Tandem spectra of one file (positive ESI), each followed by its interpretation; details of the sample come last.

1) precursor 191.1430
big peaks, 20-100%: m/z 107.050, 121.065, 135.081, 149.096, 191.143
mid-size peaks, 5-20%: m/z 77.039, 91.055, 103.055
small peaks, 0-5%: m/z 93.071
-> Fragments: 149.096 C10H13O+, 135.081 C9H11O+, 107.050 C7H7O+. The ion is C13H19O+. Estimated probability 1.00. RT 0.7 min.

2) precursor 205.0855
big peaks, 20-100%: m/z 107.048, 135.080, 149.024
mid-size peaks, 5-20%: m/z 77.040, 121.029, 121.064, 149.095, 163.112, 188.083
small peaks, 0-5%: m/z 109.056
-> Main product ions: 149.095 C10H13O+, 149.024 C8H5O3+, 135.080 C9H11O+, 121.064 C8H9O+, 121.029 C7H5O2+, 107.048 C7H7O+. The ion is C12H13O3+. Estimated probability 0.94. RT 0.8 min.

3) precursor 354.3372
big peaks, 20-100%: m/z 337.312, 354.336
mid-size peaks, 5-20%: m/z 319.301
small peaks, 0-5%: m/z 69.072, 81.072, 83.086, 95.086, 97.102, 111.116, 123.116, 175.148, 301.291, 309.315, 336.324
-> The ion is C22H44NO2+. Estimated probability 1.00. RT 2.5 min.

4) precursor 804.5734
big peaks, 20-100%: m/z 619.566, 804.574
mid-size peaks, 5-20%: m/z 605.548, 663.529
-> Main product ions: 619.566 C40H75O4+, 605.548 C39H73O4+. PS 37:1, C43H82NO10P, [M+H]+; phosphatidylserine by its class-specific fragments. RT 6.7 min.

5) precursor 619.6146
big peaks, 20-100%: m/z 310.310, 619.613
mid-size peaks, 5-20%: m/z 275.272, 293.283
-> The ion is C40H79N2O2+. Estimated probability 0.95. RT 3.6 min.

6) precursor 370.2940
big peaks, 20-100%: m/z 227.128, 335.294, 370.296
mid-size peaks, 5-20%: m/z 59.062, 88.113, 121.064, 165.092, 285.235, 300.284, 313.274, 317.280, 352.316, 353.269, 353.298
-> Assigned ions: 313.274 C19H37O3+, 227.128 C12H19O4+, 165.092 C10H13O2+, 121.064 C8H9O+. The ion is C21H40NO4+. Estimated probability 1.00. RT 1.6 min.
Possible structures for C21H36O4 [M+NH4]+ (probability): 2-[2-[2-(4-nonylphenoxy)ethoxy]ethoxy]ethanol, CCCCCCCCCc1ccc(OCCOCCOCCO)cc1 (0.08); CCCCCCC(C)(C)c1ccc(OCCOCCOCCO)cc1 (0.07); not listed (0.85)

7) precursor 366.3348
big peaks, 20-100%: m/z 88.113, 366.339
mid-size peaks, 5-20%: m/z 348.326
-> The ion is C23H44NO2+. Estimated probability 0.99. RT 4.2 min.
Possible structures for C23H43NO2 [M+H]+ (probability): N-pentyl-11-[(2S,3R)-3-pentyloxiran-2-yl]undec-9-enamide, CCCCCNC(=O)CCCCCCCC=CCC1OC1CCCCC (0.25); not listed (0.75)

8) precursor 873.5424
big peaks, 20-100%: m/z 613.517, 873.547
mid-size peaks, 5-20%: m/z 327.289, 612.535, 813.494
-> Main product ions: 813.494 C43H74O12P+, 613.517 C40H69O4+, 327.289 C20H39O3+. Lipid PI 37:4 (C46H81O13P, [M+H]+); chains and positions are not fixed. Estimated probability 0.98. RT 5.6 min.

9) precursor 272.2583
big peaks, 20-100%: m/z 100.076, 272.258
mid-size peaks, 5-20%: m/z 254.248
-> The ion is C16H34NO2+. Estimated probability 1.00. RT 1.1 min.

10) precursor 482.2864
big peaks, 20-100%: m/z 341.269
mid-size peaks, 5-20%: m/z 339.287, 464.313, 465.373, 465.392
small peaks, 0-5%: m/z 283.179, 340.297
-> Assigned ions: 341.269 C20H37O4+, 339.287 C21H39O3+. The ion is C22H45NO8P+. Estimated probability 0.99. RT 1.8 min.

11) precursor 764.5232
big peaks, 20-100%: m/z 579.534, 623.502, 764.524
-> The ion is C43H75NO8P+. Estimated probability 0.98. RT 6.3 min.

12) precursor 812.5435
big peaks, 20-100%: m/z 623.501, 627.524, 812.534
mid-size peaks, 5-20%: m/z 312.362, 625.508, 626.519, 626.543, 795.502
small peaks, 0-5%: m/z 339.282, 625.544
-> PG 38:6, C44H75O10P, [M+NH4]+; phosphatidylglycerol (or its isomer BMP) by its class-specific fragments. Sum composition; the individual chains are not resolved. RT 5.4 min.

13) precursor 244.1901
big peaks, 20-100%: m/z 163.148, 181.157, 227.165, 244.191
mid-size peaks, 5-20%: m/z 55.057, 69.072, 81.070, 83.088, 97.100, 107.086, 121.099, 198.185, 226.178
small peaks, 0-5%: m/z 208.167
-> Peaks explained: 227.165 C13H23O3+, 181.157 C12H21O+. The ion is C13H26NO3+. Estimated probability 1.00. RT 3.3 min.
Possible structures for C13H25NO3 [M+H]+ (probability): 13-amino-13-oxotridecanoic acid, NC(=O)CCCCCCCCCCCC(=O)O (in silico) (0.11); not listed (0.89)

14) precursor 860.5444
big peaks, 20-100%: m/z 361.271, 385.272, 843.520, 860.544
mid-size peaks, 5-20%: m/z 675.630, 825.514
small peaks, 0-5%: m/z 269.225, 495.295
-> Tentative composition C48H79NO10P+. RT 4.7 min.

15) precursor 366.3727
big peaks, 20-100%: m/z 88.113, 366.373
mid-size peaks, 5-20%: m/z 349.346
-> Fragments: 349.346 C24H45O+, 88.113 C5H14N+. The ion is C24H48NO+. Estimated probability 1.00. RT 5.4 min.

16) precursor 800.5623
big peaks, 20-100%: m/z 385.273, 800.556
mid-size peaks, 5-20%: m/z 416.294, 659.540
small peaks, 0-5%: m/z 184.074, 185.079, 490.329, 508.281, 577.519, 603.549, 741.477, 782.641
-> Peaks explained: 508.281 C27H43NO6P+, 184.074 C5H15NO4P+. The ion is C47H79NO7P+. Estimated probability 0.99. RT 6.8 min.

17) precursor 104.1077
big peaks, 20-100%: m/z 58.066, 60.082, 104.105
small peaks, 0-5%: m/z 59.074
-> Peaks explained: 60.082 C3H10N+, 58.066 C3H8N+. Choline, C[N+](C)(C)CCO; C5H14NO, [M]+. No standard was run. Estimated probability 0.93. RT 0.4 min.
Possible structures for C5H14NO [M]+ (probability): Choline, C[N+](C)(C)CCO (0.93); not listed (0.07)

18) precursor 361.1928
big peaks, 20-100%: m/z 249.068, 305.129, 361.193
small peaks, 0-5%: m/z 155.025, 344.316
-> Fragment formulas: 305.129 C17H22O3P+, 249.068 C13H14O3P+. Ion C21H30O3P+, likely [M+H]+ of C21H29O3P; structure open. Estimated probability 0.96. RT 4.6 min.

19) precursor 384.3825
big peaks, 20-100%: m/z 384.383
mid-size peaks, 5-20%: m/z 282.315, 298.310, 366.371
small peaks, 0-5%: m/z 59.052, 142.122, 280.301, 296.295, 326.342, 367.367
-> Fragments: 366.371 C24H48NO+, 282.315 C19H40N+. The ion is C24H50NO2+. Estimated probability 0.99. RT 5.6 min.

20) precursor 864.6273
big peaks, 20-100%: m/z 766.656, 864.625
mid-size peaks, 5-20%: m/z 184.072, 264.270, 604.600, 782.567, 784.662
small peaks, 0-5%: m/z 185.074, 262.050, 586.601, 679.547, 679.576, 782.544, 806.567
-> Peaks explained: 784.662 C46H90NO8+, 782.544 C40H80NO11S+, 766.656 C46H88NO7+, 679.547 C41H75O7+, 604.600 C40H78NO2+, 264.270 C18H34N+. Ion C46H90NO11S+, likely [M+H]+ of C46H89NO11S; structure open. Likely class: Sphingolipids. Estimated probability 0.94. RT 6.8 min.

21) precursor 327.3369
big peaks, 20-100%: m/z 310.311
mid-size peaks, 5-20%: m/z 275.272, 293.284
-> Ion C20H43N2O+, likely [M+H]+ of C20H42N2O; structure open. Estimated probability 0.87. RT 3.6 min.

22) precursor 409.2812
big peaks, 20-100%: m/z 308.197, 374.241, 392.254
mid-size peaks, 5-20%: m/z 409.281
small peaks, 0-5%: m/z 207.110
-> Assigned ions: 392.254 C21H34N3O4+, 374.241 C21H32N3O3+, 308.197 C16H26N3O3+. Tentative composition C21H37N4O4+. Estimated probability 0.89. RT 0.8 min.

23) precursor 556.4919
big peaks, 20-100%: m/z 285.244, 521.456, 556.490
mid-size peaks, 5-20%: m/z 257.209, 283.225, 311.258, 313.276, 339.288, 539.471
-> Peaks explained: 521.456 C33H61O4+, 339.288 C21H39O3+, 311.258 C19H35O3+, 285.244 C17H33O3+. Lipid: DG 30:1 (C33H62O5, [M+NH4]+). RT 6.9 min.

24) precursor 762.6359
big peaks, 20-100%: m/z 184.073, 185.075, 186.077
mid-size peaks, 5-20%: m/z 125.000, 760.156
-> Fragment formulas: 184.073 C5H15NO4P+, 125.000 C2H6O4P+. Level 3: PC O-35:0 | C43H88NO7P | [M+H]+. Sum composition; the individual chains are not resolved. RT 6.7 min.

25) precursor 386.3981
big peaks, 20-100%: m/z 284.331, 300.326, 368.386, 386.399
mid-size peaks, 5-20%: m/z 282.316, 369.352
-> Fragment formulas: 368.386 C24H50NO+, 300.326 C19H42NO+, 284.331 C19H42N+. The ion is C24H52NO2+. Estimated probability 0.99. RT 6.0 min.

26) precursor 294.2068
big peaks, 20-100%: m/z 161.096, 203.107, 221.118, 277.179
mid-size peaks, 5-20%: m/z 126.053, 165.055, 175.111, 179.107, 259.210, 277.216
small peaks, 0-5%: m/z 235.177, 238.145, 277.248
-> Peaks explained: 277.179 C17H25O3+, 221.118 C13H17O3+, 179.107 C11H15O2+, 175.111 C12H15O+, 165.055 C9H9O3+, 161.096 C11H13O+. The ion is C17H28NO3+. Estimated probability 1.00. RT 0.9 min.

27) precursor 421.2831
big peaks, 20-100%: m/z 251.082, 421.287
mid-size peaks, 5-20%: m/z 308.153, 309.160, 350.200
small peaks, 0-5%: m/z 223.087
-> Ion C27H37N2O2+, likely [M+H]+ of C27H36N2O2; structure open. Estimated probability 0.98. RT 4.8 min.
Possible structures for C27H36N2O2 [M+H]+ (probability): CCCCCCCCNc1ccc(NCCCCC)c2c1C(=O)c1ccccc1C2=O (in silico) (0.14); 1-(2-ethylhexylamino)-4-(pentylamino)anthracene-9,10-dione, CCCCCNc1ccc(NCC(CC)CCCC)c2c1C(=O)c1ccccc1C2=O (0.06); CCCCC(CC)CNc1ccc(NCCC(C)C)c2c1C(=O)c1ccccc1C2=O (0.04); not listed (0.76)

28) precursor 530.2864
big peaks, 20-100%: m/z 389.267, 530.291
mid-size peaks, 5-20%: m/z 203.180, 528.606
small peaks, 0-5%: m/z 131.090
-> Fragment formulas: 389.267 C24H37O4+, 203.180 C15H23+. The ion is C26H45NO8P+. Estimated probability 0.97. RT 1.5 min.

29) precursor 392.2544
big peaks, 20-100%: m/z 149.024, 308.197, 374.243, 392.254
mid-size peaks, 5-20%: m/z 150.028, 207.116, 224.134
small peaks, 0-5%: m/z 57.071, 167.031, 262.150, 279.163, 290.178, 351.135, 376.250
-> Fragments: 374.243 C21H32N3O3+, 308.197 C16H26N3O3+. Ion C21H34N3O4+, likely [M+H]+ of C21H33N3O4; structure open. Estimated probability 0.92. RT 0.8 min.
Possible structures for C21H33N3O4 [M+H]+ (probability): CC(C)(C)C(=O)Nc1cc(NC(=O)C(C)(C)C)c(O)c(NC(=O)C(C)(C)C)c1 (in silico) (0.12); not listed (0.88)

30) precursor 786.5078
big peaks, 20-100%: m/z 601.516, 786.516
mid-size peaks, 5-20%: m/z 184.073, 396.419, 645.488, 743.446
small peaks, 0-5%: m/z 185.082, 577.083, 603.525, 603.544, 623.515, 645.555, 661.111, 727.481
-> Formula only (level 4): ion C45H73NO8P+; adduct uncertain. RT 6.1 min.

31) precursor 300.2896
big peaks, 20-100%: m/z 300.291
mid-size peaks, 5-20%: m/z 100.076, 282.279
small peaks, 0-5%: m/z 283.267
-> Peaks explained: 282.279 C18H36NO+, 100.076 C5H10NO+. The ion is C18H38NO2+. Estimated probability 1.00. RT 1.5 min.

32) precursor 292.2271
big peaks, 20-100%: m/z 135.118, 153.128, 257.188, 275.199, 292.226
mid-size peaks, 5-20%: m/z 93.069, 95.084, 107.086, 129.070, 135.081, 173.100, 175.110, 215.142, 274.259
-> Peaks explained: 275.199 C18H27O2+, 135.118 C10H15+. The ion is C18H30NO2+. Estimated probability 1.00. RT 1.3 min.

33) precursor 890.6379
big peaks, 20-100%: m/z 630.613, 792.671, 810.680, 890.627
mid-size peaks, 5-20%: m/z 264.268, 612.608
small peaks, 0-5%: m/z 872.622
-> Fragments: 872.622 C48H90NO10S+, 810.680 C48H92NO8+, 792.671 C48H90NO7+, 264.268 C18H34N+. The ion is C48H92NO11S+. Estimated probability 1.00. RT 6.8 min.

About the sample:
Source: Mus musculus
Time: 24 weeks of age
Material: dorsal root ganglia
Strain: C57BL/6
Treatment: high-fat diet
Project: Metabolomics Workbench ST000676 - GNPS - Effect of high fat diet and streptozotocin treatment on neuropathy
